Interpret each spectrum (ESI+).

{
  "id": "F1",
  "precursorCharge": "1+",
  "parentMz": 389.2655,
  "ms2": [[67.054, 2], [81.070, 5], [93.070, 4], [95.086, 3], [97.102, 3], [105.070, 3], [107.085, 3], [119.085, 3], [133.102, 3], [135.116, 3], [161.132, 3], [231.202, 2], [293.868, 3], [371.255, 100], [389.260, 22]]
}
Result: Likely formula C22H38O4 ([M+Na]+, ion C22H38NaO4+). Confidence 0.97. It comes off at 422 s.
Chance of each structure for C22H38O4 [M+Na]+: 0.22 C=CC(O)(CC=CC1C(O)CC(=O)C1CCCCCCCO)CCCC | 0.07 CCCCCC(O)C=CC1C(CCCCCCC(=O)O)=C(CC)CC1O | 0.06 7-[2-(3-hydroxydec-1-enyl)-5-oxocyclopentyl]heptanoic acid, CCCCCCCC(O)C=CC1CCC(=O)C1CCCCCCC(=O)O | 0.04 CCCCC(C)(O)CC=CC1C(O)CC(=O)C1CCCCCCC(C)=O | 0.03 CCC1CC(C)(C(O)C=CC2C(O)CC(=O)C2CCCCCCCO)C1 | 0.58 none of these

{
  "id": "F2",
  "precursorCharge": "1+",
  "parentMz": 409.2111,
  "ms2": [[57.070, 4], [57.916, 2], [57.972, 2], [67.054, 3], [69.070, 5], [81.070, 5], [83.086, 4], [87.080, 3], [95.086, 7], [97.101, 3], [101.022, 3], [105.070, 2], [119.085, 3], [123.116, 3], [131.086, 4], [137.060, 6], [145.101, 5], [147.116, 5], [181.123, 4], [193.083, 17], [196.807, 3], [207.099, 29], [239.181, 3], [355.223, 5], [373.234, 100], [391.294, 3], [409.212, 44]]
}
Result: Likely formula C21H35ClO4 ([M+Na]+, ion C21H35ClNaO4+). Confidence 0.92. It comes off at 421 s.
Chance of each structure for C21H35ClO4 [M+Na]+: 0.06 O=C(O)CCCCCCC1C(Cl)CC(O)C1C=CC(O)C1CCCCC1 | 0.05 CCCCC(C)C(O)C=CC1C(O)CC(Cl)C1CCCCC=CC(=O)O | 0.05 COC(=O)C1C(C)(O)CCC2C(C)(CCC=C(C)C)C(Cl)CC(O)C12C (in silico) | 0.04 CCCCCC(C)(O)C=CC1C(O)CC(Cl)C1CC=CCCCC(=O)O | 0.80 none of these

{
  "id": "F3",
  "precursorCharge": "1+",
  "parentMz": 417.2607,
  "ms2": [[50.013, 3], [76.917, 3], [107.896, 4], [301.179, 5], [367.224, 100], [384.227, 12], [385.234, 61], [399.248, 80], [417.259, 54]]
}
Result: Likely formula C23H38O5 ([M+Na]+, ion C23H38NaO5+). Likely class: Fatty Acyls. Confidence 0.96. It comes off at 403 s.
Chance of each structure for C23H38O5 [M+Na]+: 0.50 Gemeprost, CCCCC(C)(C)C(O)C=CC1C(O)CC(=O)C1CCCCC=CC(=O)OC | 0.08 CCCCCC(O)C=CC1C(CC=CCCCC(=O)OC)C(=O)C(C)(C)C1O | 0.06 CCCCC(C)(C)C(O)C=CC1C(O)CC(=O)C1CC=CCCCC(=O)OC | 0.36 none of these

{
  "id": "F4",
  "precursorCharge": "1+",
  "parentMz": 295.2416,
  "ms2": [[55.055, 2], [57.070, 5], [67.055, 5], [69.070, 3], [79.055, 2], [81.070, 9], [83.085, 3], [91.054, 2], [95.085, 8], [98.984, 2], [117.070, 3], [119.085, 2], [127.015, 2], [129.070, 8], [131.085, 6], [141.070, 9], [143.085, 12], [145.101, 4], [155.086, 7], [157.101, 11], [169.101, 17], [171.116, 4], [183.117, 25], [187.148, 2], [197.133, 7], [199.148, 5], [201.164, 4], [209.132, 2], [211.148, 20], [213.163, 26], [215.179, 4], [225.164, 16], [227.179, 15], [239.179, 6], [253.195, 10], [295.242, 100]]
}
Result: Ion formula probably C22H31+. Confidence 0.88. It comes off at 423 s.

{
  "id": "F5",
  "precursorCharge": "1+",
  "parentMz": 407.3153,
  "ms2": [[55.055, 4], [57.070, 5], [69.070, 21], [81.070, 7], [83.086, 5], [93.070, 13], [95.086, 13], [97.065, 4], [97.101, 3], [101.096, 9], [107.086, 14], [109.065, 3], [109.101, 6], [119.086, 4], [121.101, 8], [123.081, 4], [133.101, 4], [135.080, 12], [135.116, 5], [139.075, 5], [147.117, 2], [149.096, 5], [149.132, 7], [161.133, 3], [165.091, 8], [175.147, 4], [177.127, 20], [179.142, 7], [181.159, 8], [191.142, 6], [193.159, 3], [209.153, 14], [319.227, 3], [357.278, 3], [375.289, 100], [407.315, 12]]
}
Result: Composition C25H43O4+; not identified further. Confidence 0.97. It comes off at 479 s.

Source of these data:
Source given for the study: environmental samples
Acquired on: Q Exactive
Study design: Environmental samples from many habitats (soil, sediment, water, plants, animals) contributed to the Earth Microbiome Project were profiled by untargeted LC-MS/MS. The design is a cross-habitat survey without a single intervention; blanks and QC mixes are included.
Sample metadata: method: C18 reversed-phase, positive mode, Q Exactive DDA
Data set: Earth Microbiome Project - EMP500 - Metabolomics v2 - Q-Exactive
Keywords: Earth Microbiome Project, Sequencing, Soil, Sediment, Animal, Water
